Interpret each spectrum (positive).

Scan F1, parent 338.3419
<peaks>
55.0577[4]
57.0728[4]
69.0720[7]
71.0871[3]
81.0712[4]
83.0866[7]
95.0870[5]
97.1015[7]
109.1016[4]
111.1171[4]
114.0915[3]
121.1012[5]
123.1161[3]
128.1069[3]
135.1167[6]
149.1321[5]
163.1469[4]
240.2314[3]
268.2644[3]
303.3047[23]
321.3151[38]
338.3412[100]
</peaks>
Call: The ion is C22H44NO+. Likely class: Fatty Acyls. Estimated probability 1.00. Retention time: 271 s.
Peak formulas, by exact mass: 83.0866 = C6H11+ | 97.1015 = C7H13+ | 109.1016 = C8H13+ | 111.1171 = C8H15+ | 114.0915 = C6H12NO+ | 121.1012 = C9H13+ | 123.1161 = C9H15+ | 128.1069 = C7H14NO+ | 135.1167 = C10H15+ | 149.1321 = C11H17+ (C11H27NO lost) | 163.1469 = C12H19+ (C10H25NO lost) | 240.2314 = C15H30NO+ (C7H14 lost) | 268.2644 = C17H34NO+ (C5H10 lost) | 303.3047 = C22H39+ (H2O + NH3 lost) | 321.3151 = C22H41O+ (NH3 lost) | 338.3412 = C22H44NO+ precursor

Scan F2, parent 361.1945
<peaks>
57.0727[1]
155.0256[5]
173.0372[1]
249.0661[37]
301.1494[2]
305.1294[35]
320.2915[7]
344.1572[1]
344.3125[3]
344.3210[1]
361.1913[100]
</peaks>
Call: Ion C21H30O3P+, likely [M+H]+ of C21H29O3P; structure open. Likely class: Benzene and substituted derivatives. Estimated probability 0.95. Retention time: 279 s.
Peak formulas, by exact mass: 249.0661 = C13H14O3P+ (C8H16 lost) | 305.1294 = C17H22O3P+ (C4H8 lost) | 361.1913 = C21H30O3P+ precursor

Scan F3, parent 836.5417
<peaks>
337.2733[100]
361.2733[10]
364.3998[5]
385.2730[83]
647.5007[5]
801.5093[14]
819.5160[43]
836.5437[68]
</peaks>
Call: Ion C46H79NO10P+, likely [M+NH4]+ of C46H75O10P; structure open. Likely class: Glycerophospholipids. Estimated probability 0.99. Retention time: 280 s.
Peak formulas, by exact mass: 337.2733 = C21H37O3+ | 361.2733 = C23H37O3+ | 801.5093 = C46H74O9P+ (H2O + NH3 lost) | 819.5160 = C46H76O10P+ (NH3 lost) | 836.5437 = C46H79NO10P+ precursor

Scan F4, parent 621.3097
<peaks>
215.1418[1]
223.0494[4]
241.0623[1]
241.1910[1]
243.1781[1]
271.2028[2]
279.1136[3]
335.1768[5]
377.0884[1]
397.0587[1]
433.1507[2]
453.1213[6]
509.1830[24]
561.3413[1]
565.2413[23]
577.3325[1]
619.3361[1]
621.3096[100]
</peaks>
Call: Ion C33H51O7P2+, likely [M+H]+ of C33H50O7P2; structure open. Likely class: Benzene and substituted derivatives. Estimated probability 0.92. Retention time: 285 s.
Peak formulas, by exact mass: 215.1418 = C15H19O+ | 223.0494 = C4H17O6P2+ | 397.0587 = C17H19O7P2+ | 433.1507 = C19H31O7P2+ (C14H20 lost) | 453.1213 = C21H27O7P2+ (C12H24 lost) | 509.1830 = C25H35O7P2+ (C8H16 lost) | 621.3096 = C33H51O7P2+ precursor
Chance of each structure for C33H50O7P2 [M+H]+: CC(C)(C)c1ccc(OP2OCC3(CO2)COP(=O)(Oc2ccc(C(C)(C)C)cc2C(C)(C)C)OC3)c(C(C)(C)C)c1 30% | CC(C)(C)c1ccc(OP2(=O)OCC3(CO2)COP(=O)(c2ccc(C(C)(C)C)cc2C(C)(C)C)OC3)c(C(C)(C)C)c1 (in silico) 4% | something else 66%

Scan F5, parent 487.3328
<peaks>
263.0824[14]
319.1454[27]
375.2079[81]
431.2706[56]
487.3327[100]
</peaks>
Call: Ion C30H48O3P+, likely [M+H]+ of C30H47O3P; structure open. Likely class: Benzene and substituted derivatives. Estimated probability 0.98. Retention time: 297 s.
Peak formulas, by exact mass: 263.0824 = C14H16O3P+ | 319.1454 = C18H24O3P+ (C12H24 lost) | 375.2079 = C22H32O3P+ (C8H16 lost) | 431.2706 = C26H40O3P+ (C4H8 lost) | 487.3327 = C30H48O3P+ precursor
Chance of each structure for C30H47O3P [M+H]+: CCP(=O)(Oc1ccc(C(C)(C)C)cc1C(C)(C)C)Oc1ccc(C(C)(C)C)cc1C(C)(C)C (in silico) 8% | bis(2,4-ditert-butyl-6-methylphenyl) hydrogen phosphite, Cc1cc(C(C)(C)C)cc(C(C)(C)C)c1OP(O)Oc1c(C)cc(C(C)(C)C)cc1C(C)(C)C 6% | bis(2,4-ditert-butylphenyl) ethyl phosphite, CCOP(Oc1ccc(C(C)(C)C)cc1C(C)(C)C)Oc1ccc(C(C)(C)C)cc1C(C)(C)C 4% | bis(2,6-ditert-butyl-4-methylphenyl) hydrogen phosphite, Cc1cc(C(C)(C)C)c(OP(O)Oc2c(C(C)(C)C)cc(C)cc2C(C)(C)C)c(C(C)(C)C)c1 4% | something else 78%

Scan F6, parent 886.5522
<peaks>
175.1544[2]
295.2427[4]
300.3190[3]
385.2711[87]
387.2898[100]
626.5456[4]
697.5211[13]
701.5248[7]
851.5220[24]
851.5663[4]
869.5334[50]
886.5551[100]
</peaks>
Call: Ion C50H81NO10P+, likely [M+NH4]+ of C50H77O10P; structure open. Likely class: Glycerophospholipids. Estimated probability 0.98. Retention time: 299 s.
Peak formulas, by exact mass: 387.2898 = C25H39O3+ | 701.5248 = C43H74O5P+ (C7H7NO5 lost) | 851.5220 = C50H76O9P+ (H2O + NH3 lost) | 869.5334 = C50H78O10P+ (NH3 lost) | 886.5551 = C50H81NO10P+ precursor

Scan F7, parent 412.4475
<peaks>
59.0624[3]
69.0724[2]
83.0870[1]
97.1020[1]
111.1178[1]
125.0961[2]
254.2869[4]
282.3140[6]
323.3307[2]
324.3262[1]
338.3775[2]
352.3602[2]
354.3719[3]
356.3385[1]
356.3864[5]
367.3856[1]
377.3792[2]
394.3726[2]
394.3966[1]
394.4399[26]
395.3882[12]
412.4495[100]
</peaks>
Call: Ion C27H58NO+, likely [M+H]+ of C27H57NO; structure open. Estimated probability 0.94. Retention time: 305 s.
Peak formulas, by exact mass: 97.1020 = C7H13+ | 282.3140 = C19H40N+ (C8H18O lost) | 338.3775 = C23H48N+ (C4H10O lost) | 354.3719 = C23H48NO+ (C4H10 lost) | 356.3864 = C23H50NO+ (C4H8 lost) | 394.4399 = C27H56N+ (H2O lost) | 412.4495 = C27H58NO+ precursor

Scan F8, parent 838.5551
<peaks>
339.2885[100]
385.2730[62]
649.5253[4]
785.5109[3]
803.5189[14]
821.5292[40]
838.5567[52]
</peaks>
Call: Ion formula probably C46H81NO10P+. Retention time: 309 s.
Peak formulas, by exact mass: 339.2885 = C21H39O3+ | 803.5189 = C46H76O9P+ (H2O + NH3 lost) | 821.5292 = C46H78O10P+ (NH3 lost) | 838.5567 = C46H81NO10P+ precursor

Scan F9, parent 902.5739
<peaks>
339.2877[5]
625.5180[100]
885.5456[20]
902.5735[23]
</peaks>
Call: Ion C47H85NO13P+, likely [M+NH4]+ of C47H81O13P; structure open. Likely class: Glycerophospholipids. Estimated probability 1.00. Retention time: 322 s.
Peak formulas, by exact mass: 339.2877 = C21H39O3+ | 885.5456 = C47H82O13P+ (NH3 lost) | 902.5735 = C47H85NO13P+ precursor

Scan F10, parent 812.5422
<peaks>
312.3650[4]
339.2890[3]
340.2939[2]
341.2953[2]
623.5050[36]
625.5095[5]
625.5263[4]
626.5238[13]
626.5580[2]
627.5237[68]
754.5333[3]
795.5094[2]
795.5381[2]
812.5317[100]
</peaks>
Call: Lipid: PG 38:6 (C44H75O10P, [M+NH4]+). Retention time: 324 s.
Peak formulas, by exact mass: 339.2890 = C21H39O3+ | 626.5238 = C37H73NO4P+ (C7H6O6 lost) | 754.5333 = C42H77NO8P+ (C2H2O2 lost)

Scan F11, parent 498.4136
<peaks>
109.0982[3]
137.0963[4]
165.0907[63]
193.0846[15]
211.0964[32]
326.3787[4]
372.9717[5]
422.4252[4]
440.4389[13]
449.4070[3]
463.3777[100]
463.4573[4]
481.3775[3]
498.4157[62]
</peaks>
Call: Ion C29H56NO5+, likely [M+NH4]+ of C29H52O5; structure open. Estimated probability 0.97. Retention time: 328 s.
Peak formulas, by exact mass: 137.0963 = C9H13O+ | 165.0907 = C10H13O2+ | 193.0846 = C11H13O3+ | 211.0964 = C11H15O4+ | 463.3777 = C29H51O4+ (H2O + NH3 lost) | 498.4157 = C29H56NO5+ precursor

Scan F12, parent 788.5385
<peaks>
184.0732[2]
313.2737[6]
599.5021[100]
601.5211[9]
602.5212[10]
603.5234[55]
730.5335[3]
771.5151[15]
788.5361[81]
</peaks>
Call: Fragments are those of a phosphatidylglycerol (or its isomer BMP). Mass fits PG 36:4, C42H75O10P, as [M+NH4]+. Retention time: 329 s.
Peak formulas, by exact mass: 313.2737 = C19H37O3+ | 599.5021 = C39H67O4+ (C3H12NO6P lost) | 601.5211 = C39H69O4+ (C3H10NO6P lost) | 771.5151 = C42H76O10P+ (NH3 lost) | 788.5361 = C42H79NO10P+ precursor

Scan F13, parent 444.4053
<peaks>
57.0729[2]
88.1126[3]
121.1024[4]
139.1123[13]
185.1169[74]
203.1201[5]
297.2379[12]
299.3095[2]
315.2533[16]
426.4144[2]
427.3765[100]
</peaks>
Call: Ion C26H54NO4+, likely [M+NH4]+ of C26H50O4; structure open. Likely class: Fatty Acyls. Estimated probability 0.99. Retention time: 331 s.
Peak formulas, by exact mass: 139.1123 = C9H15O+ | 185.1169 = C10H17O3+ | 315.2533 = C18H35O4+ (C8H19N lost) | 427.3765 = C26H51O4+ (NH3 lost)
Chance of each structure for C26H50O4 [M+NH4]+: Dioctyl sebacate, CCCCCCCCOC(=O)CCCCCCCCC(=O)OCCCCCCCC 30% | bis (2ethylhexyl) sebacate, CCCCC(CC)COC(=O)CCCCCCCCC(=O)OCC(CC)CCCC 9% | bis(6-methylheptyl) decanedioate, CC(C)CCCCCOC(=O)CCCCCCCCC(=O)OCCCCCC(C)C 7% | something else 54%

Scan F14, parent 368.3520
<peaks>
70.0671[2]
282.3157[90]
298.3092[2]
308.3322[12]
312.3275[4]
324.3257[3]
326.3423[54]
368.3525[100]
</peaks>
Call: The ion is C23H46NO2+. Estimated probability 0.98. Retention time: 333 s.
Peak formulas, by exact mass: 282.3157 = C19H40N+ (C4H6O2 lost) | 308.3322 = C21H42N+ (C2H4O2 lost) | 326.3423 = C21H44NO+ (C2H2O lost) | 368.3525 = C23H46NO2+ precursor

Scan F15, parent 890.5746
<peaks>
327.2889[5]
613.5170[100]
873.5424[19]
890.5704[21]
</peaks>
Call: Ion C46H85NO13P+, likely [M+NH4]+ of C46H81O13P; structure open. Likely class: Glycerophospholipids. Estimated probability 0.99. Retention time: 337 s.
Peak formulas, by exact mass: 327.2889 = C20H39O3+ | 613.5170 = C40H69O4+ | 873.5424 = C46H82O13P+ (NH3 lost) | 890.5704 = C46H85NO13P+ precursor

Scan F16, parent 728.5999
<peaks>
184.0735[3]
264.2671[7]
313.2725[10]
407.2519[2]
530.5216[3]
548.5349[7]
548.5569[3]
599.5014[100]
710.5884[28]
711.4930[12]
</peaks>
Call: Ion C42H82NO8+, likely [M+H]+ of C42H81NO8; structure open. Likely class: Sphingolipids. Estimated probability 0.97. Retention time: 341 s.
Peak formulas, by exact mass: 264.2671 = C18H34N+ | 313.2725 = C19H37O3+ | 599.5014 = C39H67O4+ (C3H15NO4 lost) | 710.5884 = C42H80NO7+ (H2O lost)

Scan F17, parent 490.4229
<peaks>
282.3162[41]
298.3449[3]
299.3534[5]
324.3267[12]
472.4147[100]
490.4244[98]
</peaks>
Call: The ion is C31H56NO3+. Estimated probability 0.98. Retention time: 344 s.
Peak formulas, by exact mass: 282.3162 = C19H40N+ | 324.3267 = C21H42NO+ (C10H14O2 lost) | 472.4147 = C31H54NO2+ (H2O lost) | 490.4244 = C31H56NO3+ precursor

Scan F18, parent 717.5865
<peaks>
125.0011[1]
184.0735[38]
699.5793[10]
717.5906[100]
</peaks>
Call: Lipid: SM 35:1;O2 (C40H81N2O6P, [M+H]+). Retention time: 344 s.
Peak formulas, by exact mass: 184.0735 = C5H15NO4P+ | 699.5793 = C40H80N2O5P+ (H2O lost) | 717.5906 = C40H82N2O6P+ precursor

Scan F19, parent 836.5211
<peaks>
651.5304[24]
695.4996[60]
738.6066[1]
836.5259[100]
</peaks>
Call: phosphatidylethanolamine; PE 44:12; C49H74NO8P; [M+H]+. Retention time: 345 s.

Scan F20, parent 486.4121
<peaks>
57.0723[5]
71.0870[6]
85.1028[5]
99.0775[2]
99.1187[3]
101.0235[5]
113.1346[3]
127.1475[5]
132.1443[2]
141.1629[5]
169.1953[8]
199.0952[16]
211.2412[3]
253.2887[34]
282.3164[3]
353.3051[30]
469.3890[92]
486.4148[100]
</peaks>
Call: Ion C28H56NO5+, likely [M+NH4]+ of C28H52O5; structure open. Estimated probability 0.97. Retention time: 346 s.
Peak formulas, by exact mass: 101.0235 = C4H5O3+ | 127.1475 = C9H19+ | 141.1629 = C10H21+ | 169.1953 = C12H25+ | 199.0952 = C10H15O4+ | 253.2887 = C18H37+ | 353.3051 = C22H41O3+ (C6H15NO2 lost) | 469.3890 = C28H53O5+ (NH3 lost) | 486.4148 = C28H56NO5+ precursor

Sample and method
Species: Mus musculus
Time: 16 weeks of age
Material: dorsal root ganglia
Treatment: high-fat diet plus streptozotocin
Strain: C57BL/6
Title: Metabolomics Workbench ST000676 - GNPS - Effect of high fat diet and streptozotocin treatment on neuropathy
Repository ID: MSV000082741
